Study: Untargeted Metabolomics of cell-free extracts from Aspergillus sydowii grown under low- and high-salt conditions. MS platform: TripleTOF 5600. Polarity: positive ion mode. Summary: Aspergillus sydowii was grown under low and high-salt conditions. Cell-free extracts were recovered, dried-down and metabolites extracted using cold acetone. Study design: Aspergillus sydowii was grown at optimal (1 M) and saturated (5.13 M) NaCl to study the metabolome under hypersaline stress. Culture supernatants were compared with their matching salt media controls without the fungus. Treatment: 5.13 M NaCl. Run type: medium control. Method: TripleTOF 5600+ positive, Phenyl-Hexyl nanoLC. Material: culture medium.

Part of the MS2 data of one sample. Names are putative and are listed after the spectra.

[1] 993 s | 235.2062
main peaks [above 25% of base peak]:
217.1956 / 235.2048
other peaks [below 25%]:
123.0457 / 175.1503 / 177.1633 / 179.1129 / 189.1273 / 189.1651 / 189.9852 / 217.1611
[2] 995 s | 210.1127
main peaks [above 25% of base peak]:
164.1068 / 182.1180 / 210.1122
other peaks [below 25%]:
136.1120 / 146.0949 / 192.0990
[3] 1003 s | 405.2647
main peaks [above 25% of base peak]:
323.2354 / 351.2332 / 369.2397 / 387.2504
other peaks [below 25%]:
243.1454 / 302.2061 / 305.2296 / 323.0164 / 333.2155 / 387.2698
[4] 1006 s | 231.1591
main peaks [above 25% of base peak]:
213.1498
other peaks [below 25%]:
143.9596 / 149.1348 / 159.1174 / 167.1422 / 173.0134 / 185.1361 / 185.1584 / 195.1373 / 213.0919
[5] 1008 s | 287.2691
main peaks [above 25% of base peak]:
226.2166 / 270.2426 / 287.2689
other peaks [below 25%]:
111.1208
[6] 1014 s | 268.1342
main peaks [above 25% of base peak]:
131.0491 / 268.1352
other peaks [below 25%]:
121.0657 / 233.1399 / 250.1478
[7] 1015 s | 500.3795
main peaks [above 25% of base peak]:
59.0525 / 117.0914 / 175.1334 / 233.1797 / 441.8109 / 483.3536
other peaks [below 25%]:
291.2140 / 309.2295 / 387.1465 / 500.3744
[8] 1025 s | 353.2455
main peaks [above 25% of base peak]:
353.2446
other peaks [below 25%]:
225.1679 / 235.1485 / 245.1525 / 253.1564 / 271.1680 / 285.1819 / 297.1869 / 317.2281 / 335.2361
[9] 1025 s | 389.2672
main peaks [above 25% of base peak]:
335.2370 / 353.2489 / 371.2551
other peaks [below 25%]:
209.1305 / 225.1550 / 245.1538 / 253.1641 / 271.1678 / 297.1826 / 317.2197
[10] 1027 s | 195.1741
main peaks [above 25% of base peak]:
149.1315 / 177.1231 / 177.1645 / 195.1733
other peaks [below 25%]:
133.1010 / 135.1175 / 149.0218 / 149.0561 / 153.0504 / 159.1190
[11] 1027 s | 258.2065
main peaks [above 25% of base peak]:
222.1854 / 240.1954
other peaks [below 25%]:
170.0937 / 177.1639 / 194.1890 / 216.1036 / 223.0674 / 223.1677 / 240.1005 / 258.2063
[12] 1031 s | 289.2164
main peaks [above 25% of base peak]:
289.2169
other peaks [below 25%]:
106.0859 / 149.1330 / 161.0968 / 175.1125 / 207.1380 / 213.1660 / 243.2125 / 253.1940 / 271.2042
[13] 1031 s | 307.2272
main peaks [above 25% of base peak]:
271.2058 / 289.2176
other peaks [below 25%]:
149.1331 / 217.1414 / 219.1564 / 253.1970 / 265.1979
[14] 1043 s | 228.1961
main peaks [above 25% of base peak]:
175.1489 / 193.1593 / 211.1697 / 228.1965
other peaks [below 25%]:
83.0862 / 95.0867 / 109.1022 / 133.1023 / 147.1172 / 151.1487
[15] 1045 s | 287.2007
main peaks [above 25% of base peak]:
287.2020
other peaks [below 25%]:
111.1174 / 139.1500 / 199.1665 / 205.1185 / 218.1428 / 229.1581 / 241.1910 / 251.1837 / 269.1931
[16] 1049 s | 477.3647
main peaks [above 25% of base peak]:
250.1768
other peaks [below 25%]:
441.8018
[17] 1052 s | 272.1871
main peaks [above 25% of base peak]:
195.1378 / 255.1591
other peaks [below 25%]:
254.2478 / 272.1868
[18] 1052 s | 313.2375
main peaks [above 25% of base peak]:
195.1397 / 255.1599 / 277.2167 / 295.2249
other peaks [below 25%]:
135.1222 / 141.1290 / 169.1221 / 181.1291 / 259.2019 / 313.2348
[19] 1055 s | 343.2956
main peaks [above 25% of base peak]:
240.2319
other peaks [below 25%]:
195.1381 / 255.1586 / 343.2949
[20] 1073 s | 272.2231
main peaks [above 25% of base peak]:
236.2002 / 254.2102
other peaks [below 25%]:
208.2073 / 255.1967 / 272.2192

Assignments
1 (235.2062): Main product ions: 217.1956 C16H25+, 189.1651 C14H21+, 175.1503 C13H19+. Ion formula C16H27O+; adduct and structure open. Estimated probability 0.93.
Candidates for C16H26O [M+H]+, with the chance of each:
  CCCC1OC2CCCCC2C2=CCCCC21: 0.21
  CC1=C(CO)CC23CC1C(C)(C)C2CCC3C: 0.05
  CC(C)C1OC2CCCCC2C2=CCCCC21: 0.05
  none of these: 0.69
2 (210.1127): Main product ions: 182.1180 C10H16NO2+, 164.1068 C10H14NO+, 136.1120 C9H14N+. Ion C11H16NO3+, likely [M+H]+ of C11H15NO3; structure open. Estimated probability 0.75.
3 (405.2647): Formula C24H36O5, ion [M+H]+. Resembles 3a-7,12-diketo-cholanic-acid (CC(CCC(=O)O)C1CCC2C3C(=O)CC4CC(O)CCC4(C)C3CC(=O)C12C) but not peak for peak; possibly an isomer.
4 (231.1591): Ion formula C12H23O4+; adduct and structure open. Another ion of the same compound would help confirm this.
5 (287.2691): Ion C16H35N2O2+, likely [M+H]+ of C16H34N2O2; structure open.
Candidates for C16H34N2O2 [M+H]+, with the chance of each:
  N-[2-(2-hydroxyethylamino)ethyl]dodecanamide, CCCCCCCCCCCC(=O)NCCNCCO: 0.46
  none of these: 0.54
6 (268.1342): Ion formula C17H18NO2+; adduct and structure open. Class: Cinnamic acids and derivatives. Estimated probability 1.00.
7 (500.3795): Ion formula C24H54NO9+; adduct and structure open. Class: Organooxygen compounds.
8 (353.2455): Ion formula C24H33O2+; adduct and structure open. Class: Steroids and steroid derivatives. Estimated probability 0.97.
9 (389.2672): Ion formula C24H37O4+; adduct and structure open. Class: Steroids and steroid derivatives.
Candidates, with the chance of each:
  7-Ketodeoxycholic acid, CC(CCC(=O)O)C1CCC2C3C(=O)CC4CC(O)CCC4(C)C3CC(O)C12C as [M+H-H2O]+: 0.30
  9(11),(5beta)-Cholenic acid-3alpha-ol-12-one, CC(CCC(=O)O)C1CCC2C3CCC4CC(O)CCC4(C)C3=CC(=O)C12C as [M+H]+: 0.07
  none of these: 0.63
10 (195.1741): Ion formula C13H23O+; adduct and structure open.
Candidates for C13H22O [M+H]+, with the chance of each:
  Theaspirane, CC1=CCCC(C)(C)C12CCC(C)O2: 0.25
  none of these: 0.75
11 (258.2065): Ion formula C14H28NO3+; adduct and structure open.
12 (289.2164): Fragment formulas: 271.2042 C19H27O+, 253.1940 C19H25+, 149.1330 C11H17+. Ion formula C19H29O2+; adduct and structure open. Estimated probability 1.00. May be an in-source fragment of 13.
13 (307.2272): Peaks explained: 289.2176 C19H29O2+, 271.2058 C19H27O+. Ion C19H31O3+, likely [M+H]+ of C19H30O3; structure open. Estimated probability 0.99.
14 (228.1961): Ion formula C13H26NO2+; adduct and structure open. Class: Fatty Acyls.
15 (287.2007): Ion formula C19H27O2+; adduct and structure open. Estimated probability 0.95.
16 (477.3647): Ion C26H50N2NaO4+, likely [2M+Na]+ of C13H25NO2; structure open. Class: Fatty Acyls. Another ion of the same compound would help confirm this.
17 (272.1871): Ion C14H26NO4+, likely [M+NH4]+ of C14H22O4; structure open.
18 (313.2375): Peaks explained: 295.2249 C18H31O3+, 255.1599 C14H23O4+. Ion C18H33O4+, likely [M+H]+ of C18H32O4; structure open. Estimated probability 0.90.
19 (343.2956): Ion formula C19H39N2O3+; adduct and structure open. Estimated probability 0.92.
20 (272.2231): Fragments: 254.2102 C15H28NO2+, 236.2002 C15H26NO+, 208.2073 C14H26N+. Ion C15H30NO3+, likely [M+H]+ of C15H29NO3; structure open. Estimated probability 0.94.
